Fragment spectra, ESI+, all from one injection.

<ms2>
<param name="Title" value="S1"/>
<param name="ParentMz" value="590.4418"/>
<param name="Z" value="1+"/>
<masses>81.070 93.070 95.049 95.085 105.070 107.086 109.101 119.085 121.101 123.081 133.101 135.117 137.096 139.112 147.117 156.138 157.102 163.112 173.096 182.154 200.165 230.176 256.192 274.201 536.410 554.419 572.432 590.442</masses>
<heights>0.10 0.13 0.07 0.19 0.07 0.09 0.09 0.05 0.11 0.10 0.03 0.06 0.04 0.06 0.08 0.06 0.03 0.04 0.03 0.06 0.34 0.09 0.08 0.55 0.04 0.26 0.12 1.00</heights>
<annotation>"C6H9+" "C7H9+" "C6H7O+" "C7H11+" "C8H9+" "C8H11+" "C8H13+" "C9H11+" "C9H13+" "C8H11O+" "C10H13+" "C10H15+" "C9H13O+" "C9H15O+" "C11H15+" "C9H18NO+" "C12H13+" "C11H15O+" "C12H13O+" "C11H20NO+" "C11H22NO2+" "C12H24NO3+" "C14H26NO3+" "C14H28NO4+" "C35H54NO3+ (3 H2O lost)" "C35H56NO4+ (2 H2O lost)" "C35H58NO5+ (H2O lost)" "C35H60NO6+ (precursor)"</annotation>
</ms2>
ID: Composition C35H60NO6+; not identified further. tR 8.5 min.

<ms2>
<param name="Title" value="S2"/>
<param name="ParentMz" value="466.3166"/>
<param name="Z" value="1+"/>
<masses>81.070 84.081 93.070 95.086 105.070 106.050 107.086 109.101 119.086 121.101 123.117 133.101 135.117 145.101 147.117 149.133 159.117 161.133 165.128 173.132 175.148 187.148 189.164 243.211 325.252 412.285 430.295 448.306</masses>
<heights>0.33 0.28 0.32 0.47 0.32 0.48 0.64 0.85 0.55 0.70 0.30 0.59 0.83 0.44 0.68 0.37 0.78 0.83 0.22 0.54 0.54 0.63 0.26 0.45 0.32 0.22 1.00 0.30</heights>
<annotation>"C6H9+" "C5H10N+" "C7H9+" "C7H11+" "C8H9+" "C3H8NO3+" "C8H11+" "C8H13+" "C9H11+" "C9H13+" "C9H15+" "C10H13+" "C10H15+" "C11H13+" "C11H15+" "C11H17+" "C12H15+" "C12H17+" "C11H17O+" "C13H17+" "C13H19+" "C14H19+" "C14H21+" "C18H27+" "C23H33O+ (C3H11NO5 lost)" "C26H38NO3+ (3 H2O lost)" "C26H40NO4+ (2 H2O lost)" "C26H42NO5+ (H2O lost)"</annotation>
</ms2>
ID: Composition C26H44NO6+; not identified further. tR 8.7 min.

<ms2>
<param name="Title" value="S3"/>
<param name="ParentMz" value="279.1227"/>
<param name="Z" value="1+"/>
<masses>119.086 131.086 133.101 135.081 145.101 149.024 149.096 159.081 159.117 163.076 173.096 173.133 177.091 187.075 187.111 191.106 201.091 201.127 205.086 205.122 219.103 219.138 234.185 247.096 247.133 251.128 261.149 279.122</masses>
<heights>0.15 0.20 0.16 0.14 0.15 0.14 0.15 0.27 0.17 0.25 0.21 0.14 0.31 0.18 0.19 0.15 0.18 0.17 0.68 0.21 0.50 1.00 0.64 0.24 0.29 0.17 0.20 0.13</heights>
<annotation>"C9H11+ (C6H8O5 lost)" "C10H11+ (C5H8O5 lost)" "C10H13+ (C5H6O5 lost)" "C9H11O+ (C6H8O4 lost)" "C11H13+ (C4H6O5 lost)" "C8H5O3+ (C7H14O2 lost)" "C10H13O+ (C5H6O4 lost)" "C11H11O+ (C4H8O4 lost)" "C12H15+ (C3H4O5 lost)" "C10H11O2+ (C5H8O3 lost)" "C12H13O+ (C3H6O4 lost)" "C13H17+ (C2H2O5 lost)" "C11H13O2+ (C4H6O3 lost)" "C12H11O2+ (C3H8O3 lost)" "C13H15O+ (C2H4O4 lost)" "C12H15O2+ (C3H4O3 lost)" "C13H13O2+ (C2H6O3 lost)" "C14H17O+ (CH2O4 lost)" "C12H13O3+ (C3H6O2 lost)" "C13H17O2+ (C2H2O3 lost)" "C13H15O3+ (C2H4O2 lost)" "" "" "C14H15O4+ (CH4O lost)" "" "C14H19O4+ (CO lost)" "" "C15H19O5+ (precursor)"</annotation>
</ms2>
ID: Composition C15H19O5+; not identified further. tR 9.0 min.

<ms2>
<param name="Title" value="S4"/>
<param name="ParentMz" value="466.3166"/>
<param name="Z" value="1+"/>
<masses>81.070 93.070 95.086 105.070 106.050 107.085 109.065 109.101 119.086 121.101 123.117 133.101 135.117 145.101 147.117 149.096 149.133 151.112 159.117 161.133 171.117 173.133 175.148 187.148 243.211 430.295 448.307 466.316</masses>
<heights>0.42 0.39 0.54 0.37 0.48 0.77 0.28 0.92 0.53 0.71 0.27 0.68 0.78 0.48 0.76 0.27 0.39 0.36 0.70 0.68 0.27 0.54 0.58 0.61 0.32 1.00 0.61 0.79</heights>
<annotation>"C6H9+" "C7H9+" "C7H11+" "C8H9+" "C3H8NO3+" "C8H11+" "C7H9O+" "C8H13+" "C9H11+" "C9H13+" "C9H15+" "C10H13+" "C10H15+" "C11H13+" "C11H15+" "C10H13O+" "C11H17+" "C10H15O+" "C12H15+" "C12H17+" "C13H15+" "C13H17+" "C13H19+" "C14H19+" "C18H27+" "C26H40NO4+ (2 H2O lost)" "C26H42NO5+ (H2O lost)" "C26H44NO6+ (precursor)"</annotation>
</ms2>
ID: Composition C26H44NO6+; not identified further. tR 9.1 min.

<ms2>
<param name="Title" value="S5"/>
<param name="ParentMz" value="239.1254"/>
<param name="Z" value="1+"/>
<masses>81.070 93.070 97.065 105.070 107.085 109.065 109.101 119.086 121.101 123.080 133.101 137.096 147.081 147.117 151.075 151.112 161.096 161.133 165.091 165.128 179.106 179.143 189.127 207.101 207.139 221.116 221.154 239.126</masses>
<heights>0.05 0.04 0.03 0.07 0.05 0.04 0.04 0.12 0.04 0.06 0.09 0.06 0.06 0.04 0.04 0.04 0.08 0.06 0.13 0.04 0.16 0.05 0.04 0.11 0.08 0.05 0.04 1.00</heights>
<annotation>"C6H9+ (C5H11NaO4 lost)" "C7H9+ (C4H11NaO4 lost)" "C6H9O+ (C5H11NaO3 lost)" "C8H9+ (C3H11NaO4 lost)" "C8H11+ (C3H9NaO4 lost)" "C7H9O+ (C4H11NaO3 lost)" "C8H13+ (C3H7NaO4 lost)" "C9H11+ (C2H9NaO4 lost)" "C9H13+ (C2H7NaO4 lost)" "C8H11O+ (C3H9NaO3 lost)" "C10H13+ (CH7NaO4 lost)" "C9H13O+ (C2H7NaO3 lost)" "C10H11O+ (CH9NaO3 lost)" "C11H15+ (H5NaO4 lost)" "C9H11O2+ (C2H9NaO2 lost)" "C10H15O+ (CH5NaO3 lost)" "C11H13O+ (H7NaO3 lost)" "" "C10H13O2+ (CH7NaO2 lost)" "C11H17O+ (H3NaO3 lost)" "C11H15O2+ (H5NaO2 lost)" "" "" "" "" "" "" "C11H20NaO4+ (precursor)"</annotation>
</ms2>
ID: C11H20NaO4+; most likely C11H20O4 as [M+Na]+. No structure assigned. tR 9.3 min.

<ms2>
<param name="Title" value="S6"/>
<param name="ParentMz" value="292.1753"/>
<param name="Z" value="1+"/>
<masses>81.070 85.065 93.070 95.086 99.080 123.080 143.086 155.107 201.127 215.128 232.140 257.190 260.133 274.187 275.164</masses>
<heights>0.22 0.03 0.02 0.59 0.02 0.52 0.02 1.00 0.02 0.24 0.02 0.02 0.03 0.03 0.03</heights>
<annotation>"C6H9+" "" "" "C7H11+ (C6H15NO6 lost)" "" "C8H11O+ (C5H15NO5 lost)" "" "C9H15O2+ (C4H11NO4 lost)" "" "C11H19O4+ (C2H7NO2 lost)" "" "" "" "" ""</annotation>
</ms2>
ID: Composition C13H26NO6+; not identified further. tR 9.3 min.

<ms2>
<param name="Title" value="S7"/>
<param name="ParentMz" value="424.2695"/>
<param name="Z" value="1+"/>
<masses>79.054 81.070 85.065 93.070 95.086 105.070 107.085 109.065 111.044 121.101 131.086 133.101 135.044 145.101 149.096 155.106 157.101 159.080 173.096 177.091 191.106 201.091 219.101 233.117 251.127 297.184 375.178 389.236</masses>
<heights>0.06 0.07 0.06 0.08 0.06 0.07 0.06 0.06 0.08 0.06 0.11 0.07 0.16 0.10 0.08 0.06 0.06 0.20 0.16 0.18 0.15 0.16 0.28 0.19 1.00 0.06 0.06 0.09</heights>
<annotation>"C6H7+" "C6H9+" "C5H9O+" "C7H9+" "C7H11+" "C8H9+" "C8H11+" "C7H9O+" "C6H7O2+" "C9H13+" "C10H11+" "C10H13+" "C8H7O2+" "C11H13+" "C10H13O+" "C9H15O2+" "C12H13+" "C11H11O+" "C12H13O+" "C11H13O2+" "C12H15O2+" "C13H13O2+" "C13H15O3+" "C14H17O3+ (C9H21NO3 lost)" "C14H19O4+ (C9H19NO2 lost)" "C20H25O2+ (C3H13NO4 lost)" "" ""</annotation>
</ms2>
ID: C23H38NO6+; most likely C23H34O6 as [M+NH4]+. No structure assigned. tR 9.5 min.

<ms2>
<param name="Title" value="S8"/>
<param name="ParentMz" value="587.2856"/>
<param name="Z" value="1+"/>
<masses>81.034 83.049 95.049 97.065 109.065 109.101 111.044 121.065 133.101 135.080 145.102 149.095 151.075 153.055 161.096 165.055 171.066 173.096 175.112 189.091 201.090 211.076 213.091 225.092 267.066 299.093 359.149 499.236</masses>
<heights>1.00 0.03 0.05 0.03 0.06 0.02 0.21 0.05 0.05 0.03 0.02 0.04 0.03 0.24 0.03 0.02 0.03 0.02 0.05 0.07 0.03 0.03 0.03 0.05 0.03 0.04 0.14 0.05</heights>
<annotation>"C5H5O+" "" "C6H7O+" "" "C7H9O+" "" "C6H7O2+" "C8H9O+" "C10H13+" "" "" "C10H13O+" "" "C8H9O3+" "" "" "" "" "C12H15O+" "C12H13O2+" "" "" "" "C15H13O2+" "" "" "C20H23O6+" ""</annotation>
</ms2>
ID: Composition C32H43O10+; not identified further. tR 9.6 min.

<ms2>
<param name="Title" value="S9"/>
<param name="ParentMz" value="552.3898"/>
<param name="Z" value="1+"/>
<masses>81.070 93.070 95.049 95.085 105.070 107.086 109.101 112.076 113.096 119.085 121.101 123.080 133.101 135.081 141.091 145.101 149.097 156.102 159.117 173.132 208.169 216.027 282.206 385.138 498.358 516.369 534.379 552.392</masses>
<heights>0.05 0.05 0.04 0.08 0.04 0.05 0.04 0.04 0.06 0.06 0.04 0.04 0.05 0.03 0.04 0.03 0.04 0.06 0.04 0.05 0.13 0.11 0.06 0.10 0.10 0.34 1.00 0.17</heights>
<annotation>"C6H9+" "C7H9+" "C6H7O+" "C7H11+" "C8H9+" "C8H11+" "" "C6H10NO+" "C7H13O+" "C9H11+" "C9H13+" "C8H11O+" "C10H13+" "" "" "" "" "C8H14NO2+" "" "C13H17+" "C13H22NO+" "C8H8O7+•" "C16H28NO3+" "" "C31H48NO4+ (3 H2O lost)" "C31H50NO5+ (2 H2O lost)" "C31H52NO6+ (H2O lost)" "C31H54NO7+ (precursor)"</annotation>
</ms2>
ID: Composition C31H54NO7+; not identified further. tR 9.7 min.

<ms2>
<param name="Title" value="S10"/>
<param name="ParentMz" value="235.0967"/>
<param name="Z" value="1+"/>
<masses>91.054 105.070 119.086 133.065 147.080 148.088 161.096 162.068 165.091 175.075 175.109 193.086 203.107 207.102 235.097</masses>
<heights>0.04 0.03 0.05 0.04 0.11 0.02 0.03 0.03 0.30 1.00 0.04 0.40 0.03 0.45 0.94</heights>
<annotation>"" "" "C9H11+ (C4H4O4 lost)" "C9H9O+ (C4H6O3 lost)" "C10H11O+ (C3H4O3 lost)" "" "" "" "C10H13O2+ (C3H2O2 lost)" "C11H11O2+ (C2H4O2 lost)" "" "C11H13O3+ (C2H2O lost)" "" "C12H15O3+ (CO lost)" "C13H15O4+ (precursor)"</annotation>
</ms2>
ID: Composition C13H15O4+; not identified further. tR 9.7 min.

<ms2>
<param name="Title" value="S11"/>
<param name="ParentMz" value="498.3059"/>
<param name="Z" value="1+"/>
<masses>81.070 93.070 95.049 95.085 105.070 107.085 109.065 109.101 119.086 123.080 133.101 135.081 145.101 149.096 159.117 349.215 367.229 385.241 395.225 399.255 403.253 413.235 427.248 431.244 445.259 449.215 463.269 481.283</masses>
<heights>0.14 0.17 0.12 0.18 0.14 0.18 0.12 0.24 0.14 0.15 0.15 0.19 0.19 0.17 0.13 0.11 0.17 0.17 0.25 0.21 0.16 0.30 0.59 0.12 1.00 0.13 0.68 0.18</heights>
<annotation>"C6H9+" "C7H9+" "C6H7O+" "C7H11+" "C8H9+" "C8H11+" "C7H9O+" "C8H13+" "C9H11+" "C8H11O+" "C10H13+" "C9H11O+" "C11H13+" "C10H13O+" "C12H15+" "C24H29O2+ (C2H15NO6 lost)" "" "" "" "" "" "" "C26H35O5+ (H9NO3 lost)" "C25H35O6+ (CH9NO2 lost)" "C26H37O6+ (2 H2O + NH3 lost)" "" "C26H39O7+ (H2O + NH3 lost)" ""</annotation>
</ms2>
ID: C26H44NO8+; most likely C26H40O8 as [M+NH4]+. No structure assigned. tR 9.7 min.

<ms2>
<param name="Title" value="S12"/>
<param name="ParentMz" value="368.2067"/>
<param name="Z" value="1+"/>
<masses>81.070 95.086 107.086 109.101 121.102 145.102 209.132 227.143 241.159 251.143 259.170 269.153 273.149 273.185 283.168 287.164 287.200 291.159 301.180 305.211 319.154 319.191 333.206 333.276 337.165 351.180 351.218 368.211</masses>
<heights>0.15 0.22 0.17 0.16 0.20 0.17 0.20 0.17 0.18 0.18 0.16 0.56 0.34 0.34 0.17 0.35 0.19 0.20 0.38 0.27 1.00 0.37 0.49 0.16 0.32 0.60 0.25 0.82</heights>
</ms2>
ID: No confident match or formula. tR 9.8 min.

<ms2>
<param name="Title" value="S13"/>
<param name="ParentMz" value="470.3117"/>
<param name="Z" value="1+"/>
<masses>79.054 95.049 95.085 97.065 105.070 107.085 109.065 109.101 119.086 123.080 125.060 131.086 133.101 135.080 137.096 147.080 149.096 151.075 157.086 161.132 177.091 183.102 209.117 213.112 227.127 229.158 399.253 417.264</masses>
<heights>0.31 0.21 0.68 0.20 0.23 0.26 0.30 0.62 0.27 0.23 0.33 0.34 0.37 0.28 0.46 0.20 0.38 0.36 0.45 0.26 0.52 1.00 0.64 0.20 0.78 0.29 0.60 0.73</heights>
<annotation>"C6H7+" "C6H7O+" "C7H11+" "C6H9O+" "C8H9+" "C8H11+" "C7H9O+" "C8H13+" "C9H11+" "C8H11O+" "C7H9O2+" "C10H11+" "C10H13+" "C9H11O+" "C9H13O+" "C10H11O+" "C10H13O+" "C9H11O2+" "C8H13O3+" "C12H17+" "C11H13O2+" "C10H15O3+" "C12H17O3+" "C11H17O4+" "C12H19O4+" "C16H21O+" "C25H35O4+ (H9NO3 lost)" "C25H37O5+ (2 H2O + NH3 lost)"</annotation>
</ms2>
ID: Composition C25H44NO7+; not identified further. tR 9.8 min.

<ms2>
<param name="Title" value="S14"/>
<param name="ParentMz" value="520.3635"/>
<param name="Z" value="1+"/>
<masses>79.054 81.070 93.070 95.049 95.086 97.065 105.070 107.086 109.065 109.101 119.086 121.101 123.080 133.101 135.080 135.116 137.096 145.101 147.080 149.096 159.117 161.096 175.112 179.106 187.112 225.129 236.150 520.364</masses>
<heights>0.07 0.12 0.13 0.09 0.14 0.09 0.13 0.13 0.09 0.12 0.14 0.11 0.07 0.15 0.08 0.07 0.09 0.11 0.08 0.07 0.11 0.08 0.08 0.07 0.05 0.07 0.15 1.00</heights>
<annotation>"C6H7+" "C6H9+" "C7H9+" "C6H7O+" "C7H11+" "C6H9O+" "C8H9+" "C8H11+" "C7H9O+" "C8H13+" "C9H11+" "C9H13+" "C8H11O+" "C10H13+" "C9H11O+" "C10H15+" "C9H13O+" "C11H13+" "C10H11O+" "C10H13O+" "C12H15+" "C11H13O+" "C12H15O+" "C11H15O2+" "C13H15O+" "" "C10H22NO5+" "C30H50NO6+ (precursor)"</annotation>
</ms2>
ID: Lipid: LDGTS 20:5 (C30H49NO6, [M+H]+). tR 9.9 min.

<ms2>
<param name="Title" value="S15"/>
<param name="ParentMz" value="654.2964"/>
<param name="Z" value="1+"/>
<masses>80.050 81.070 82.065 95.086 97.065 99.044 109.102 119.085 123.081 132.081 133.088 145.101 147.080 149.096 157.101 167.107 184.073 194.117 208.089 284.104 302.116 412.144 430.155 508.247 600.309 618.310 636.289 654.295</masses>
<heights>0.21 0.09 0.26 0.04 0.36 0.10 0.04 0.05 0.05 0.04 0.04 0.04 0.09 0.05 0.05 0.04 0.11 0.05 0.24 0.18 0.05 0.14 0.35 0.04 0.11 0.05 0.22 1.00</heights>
<annotation>"C5H6N+" "C6H9+" "C5H8N+" "C7H11+" "C6H9O+" "C5H7O2+" "C8H13+" "C9H11+" "" "C9H10N+" "" "" "C10H11O+" "C10H13O+" "C12H13+" "C10H15O2+" "C4H11FN3O4+" "C11H16NO2+" "" "" "" "" "C25H21FN3O3+" "" "C35H42N3O6+ (F2O lost)" "" "C35H40F2N3O6+ (H2O lost)" "C35H42F2N3O7+ (precursor)"</annotation>
</ms2>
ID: C35H42F2N3O7+ fits the precursor and fragments; [M+H]+ of C35H41F2N3O7. Structure not assigned. tR 9.9 min.

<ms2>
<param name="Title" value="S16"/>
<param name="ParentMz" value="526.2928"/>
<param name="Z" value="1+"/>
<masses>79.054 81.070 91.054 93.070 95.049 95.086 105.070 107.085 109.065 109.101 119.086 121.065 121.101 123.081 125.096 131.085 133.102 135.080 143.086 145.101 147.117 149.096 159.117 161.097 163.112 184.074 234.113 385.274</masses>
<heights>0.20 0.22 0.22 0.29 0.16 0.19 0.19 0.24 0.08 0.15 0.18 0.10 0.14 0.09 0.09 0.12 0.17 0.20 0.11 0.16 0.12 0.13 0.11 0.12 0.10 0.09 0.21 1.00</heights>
<annotation>"C6H7+" "C6H9+" "C7H7+" "C7H9+" "C6H7O+" "C7H11+" "C8H9+" "C8H11+" "C7H9O+" "C8H13+" "C9H11+" "C8H9O+" "C9H13+" "C8H11O+" "C8H13O+" "C10H11+" "C10H13+" "C9H11O+" "C11H11+" "C11H13+" "C11H15+" "C10H13O+" "C12H15+" "C11H13O+" "C11H15O+" "C5H15NO4P+" "C13H16NO3+" "C25H37O3+ (C2H8NO4P lost)"</annotation>
</ms2>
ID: Composition C27H45NO7P+; not identified further. Class: Glycerophospholipids. tR 9.9 min.

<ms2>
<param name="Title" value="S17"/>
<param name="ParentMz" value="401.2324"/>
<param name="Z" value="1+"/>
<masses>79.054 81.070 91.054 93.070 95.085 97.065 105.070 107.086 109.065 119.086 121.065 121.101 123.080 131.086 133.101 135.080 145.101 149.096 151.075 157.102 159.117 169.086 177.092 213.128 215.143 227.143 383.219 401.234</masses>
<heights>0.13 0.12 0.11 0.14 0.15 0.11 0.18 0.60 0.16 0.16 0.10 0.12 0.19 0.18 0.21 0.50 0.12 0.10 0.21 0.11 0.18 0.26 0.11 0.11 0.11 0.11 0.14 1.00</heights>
<annotation>"C6H7+" "C6H9+" "C7H7+" "C7H9+" "C7H11+" "C6H9O+" "C8H9+" "C8H11+" "C7H9O+" "C9H11+" "C8H9O+" "C9H13+" "C8H11O+" "C10H11+" "C10H13+" "C9H11O+" "C11H13+" "C10H13O+" "C9H11O2+" "C12H13+" "C12H15+" "C9H13O3+" "C11H13O2+" "C15H17O+ (C9H16O4 lost)" "C15H19O+ (C9H14O4 lost)" "C16H19O+ (C8H14O4 lost)" "" "C24H33O5+ (precursor)"</annotation>
</ms2>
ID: Composition C24H33O5+; not identified further. tR 10.0 min.

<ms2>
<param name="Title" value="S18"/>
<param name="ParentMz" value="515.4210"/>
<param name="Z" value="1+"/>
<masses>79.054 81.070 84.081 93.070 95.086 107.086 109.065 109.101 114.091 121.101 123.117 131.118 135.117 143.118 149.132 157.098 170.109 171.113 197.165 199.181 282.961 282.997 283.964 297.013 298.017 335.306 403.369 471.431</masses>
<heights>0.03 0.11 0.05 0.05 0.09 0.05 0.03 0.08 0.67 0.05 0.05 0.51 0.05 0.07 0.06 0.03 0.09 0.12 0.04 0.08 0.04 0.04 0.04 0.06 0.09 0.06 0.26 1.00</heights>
<annotation>"" "C6H9+" "C5H10N+" "C7H9+" "C7H11+" "C8H11+" "" "C8H13+" "C6H12NO+" "C9H13+" "C9H15+" "C6H15N2O+" "C10H15+" "C7H15N2O+" "C11H17+" "" "" "C8H15N2O2+" "" "C11H23N2O+" "" "" "" "" "" "C21H39N2O+ (C11H16O2 lost)" "C26H47N2O+ (C6H8O2 lost)" "C31H55N2O+ (CO2 lost)"</annotation>
</ms2>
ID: C32H55N2O3+; most likely C32H54N2O3 as [M+H]+. No structure assigned. Class: Prenol lipids. tR 10.1 min.

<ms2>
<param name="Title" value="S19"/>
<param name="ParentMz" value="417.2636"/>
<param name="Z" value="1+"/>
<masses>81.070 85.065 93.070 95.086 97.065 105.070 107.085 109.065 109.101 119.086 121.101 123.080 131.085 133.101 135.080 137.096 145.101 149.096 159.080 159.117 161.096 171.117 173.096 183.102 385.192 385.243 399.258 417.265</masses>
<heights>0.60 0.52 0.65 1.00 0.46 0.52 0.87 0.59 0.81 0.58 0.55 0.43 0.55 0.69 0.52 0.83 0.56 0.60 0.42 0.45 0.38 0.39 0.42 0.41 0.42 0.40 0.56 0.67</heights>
<annotation>"C6H9+" "C5H9O+" "C7H9+" "C7H11+" "C6H9O+" "C8H9+" "C8H11+" "C7H9O+" "C8H13+" "C9H11+" "C9H13+" "C8H11O+" "C10H11+" "C10H13+" "C9H11O+" "C9H13O+" "C11H13+" "C10H13O+" "C11H11O+" "C12H15+" "C11H13O+" "C13H15+" "C12H13O+" "C10H15O3+" "" "" "" "C25H37O5+ (precursor)"</annotation>
</ms2>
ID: Composition C25H37O5+; not identified further. tR 10.1 min.

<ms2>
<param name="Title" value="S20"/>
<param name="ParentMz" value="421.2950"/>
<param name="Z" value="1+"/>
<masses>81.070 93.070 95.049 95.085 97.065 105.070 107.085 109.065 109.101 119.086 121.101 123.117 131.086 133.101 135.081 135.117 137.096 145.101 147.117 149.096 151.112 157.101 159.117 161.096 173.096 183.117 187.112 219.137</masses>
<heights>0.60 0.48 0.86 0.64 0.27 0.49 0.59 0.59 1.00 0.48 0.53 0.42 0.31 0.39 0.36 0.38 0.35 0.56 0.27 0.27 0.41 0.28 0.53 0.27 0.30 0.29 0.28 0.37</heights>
<annotation>"C6H9+" "C7H9+" "C6H7O+" "C7H11+" "C6H9O+" "C8H9+" "C8H11+" "C7H9O+" "C8H13+" "C9H11+" "C9H13+" "C9H15+" "C10H11+" "C10H13+" "C9H11O+" "C10H15+" "C9H13O+" "C11H13+" "C11H15+" "C10H13O+" "C10H15O+" "C12H13+" "C12H15+" "C11H13O+" "C12H13O+" "C14H15+" "C13H15O+" "C14H19O2+"</annotation>
</ms2>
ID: Composition C25H41O5+; not identified further. Class: Prenol lipids. tR 10.3 min.

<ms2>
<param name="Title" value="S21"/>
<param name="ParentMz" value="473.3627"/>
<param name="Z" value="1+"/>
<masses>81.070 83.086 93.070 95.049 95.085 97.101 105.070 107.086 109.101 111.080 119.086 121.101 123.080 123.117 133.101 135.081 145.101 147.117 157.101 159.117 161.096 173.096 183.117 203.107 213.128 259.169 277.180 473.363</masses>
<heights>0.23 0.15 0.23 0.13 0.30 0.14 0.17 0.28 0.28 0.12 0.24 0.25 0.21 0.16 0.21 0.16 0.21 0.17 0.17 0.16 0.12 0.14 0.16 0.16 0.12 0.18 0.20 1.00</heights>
<annotation>"C6H9+" "C6H11+" "C7H9+" "C6H7O+" "C7H11+" "C7H13+" "C8H9+" "C8H11+" "C8H13+" "C7H11O+" "C9H11+" "C9H13+" "C8H11O+" "C9H15+" "C10H13+" "C9H11O+" "C11H13+" "C11H15+" "C12H13+" "C12H15+" "C11H13O+" "C12H13O+" "C14H15+" "C13H15O2+" "C15H17O+" "C17H23O2+" "C17H25O3+ (C13H24O lost)" "C30H49O4+ (precursor)"</annotation>
</ms2>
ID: Composition C30H49O4+; not identified further. tR 10.3 min.

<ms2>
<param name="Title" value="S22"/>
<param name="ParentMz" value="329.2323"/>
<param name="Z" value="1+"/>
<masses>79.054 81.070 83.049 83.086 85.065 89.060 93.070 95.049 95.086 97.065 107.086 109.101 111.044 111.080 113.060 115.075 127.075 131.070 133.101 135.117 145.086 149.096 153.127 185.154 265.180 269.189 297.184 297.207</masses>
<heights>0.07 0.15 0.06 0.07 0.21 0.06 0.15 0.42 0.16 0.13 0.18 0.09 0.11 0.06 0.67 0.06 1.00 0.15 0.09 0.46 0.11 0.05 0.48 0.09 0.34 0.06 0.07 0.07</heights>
<annotation>"C6H7+" "C6H9+" "C5H7O+" "C6H11+" "C5H9O+" "" "C7H9+" "C6H7O+" "C7H11+" "C6H9O+" "C8H11+" "C8H13+" "C6H7O2+" "C7H11O+" "C6H9O2+" "C6H11O2+" "C7H11O2+" "C6H11O3+ (C12H22O2 lost)" "C10H13+ (C8H20O5 lost)" "C10H15+ (C8H18O5 lost)" "C7H13O3+ (C11H20O2 lost)" "C10H13O+ (C8H20O4 lost)" "C10H17O+ (C8H16O4 lost)" "C11H21O2+ (C7H12O3 lost)" "C16H25O3+ (C2H8O2 lost)" "" "" "C17H29O4+ (CH4O lost)"</annotation>
</ms2>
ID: Composition C18H33O5+; not identified further. tR 10.6 min.

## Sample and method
Source given for the study: environmental samples
Instrument: Q Exactive
Extract: solid phase extraction (PPL), methanol
Material: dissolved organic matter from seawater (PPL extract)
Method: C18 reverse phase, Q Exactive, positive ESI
Dataset: Lab ETNP 2017 and 2018
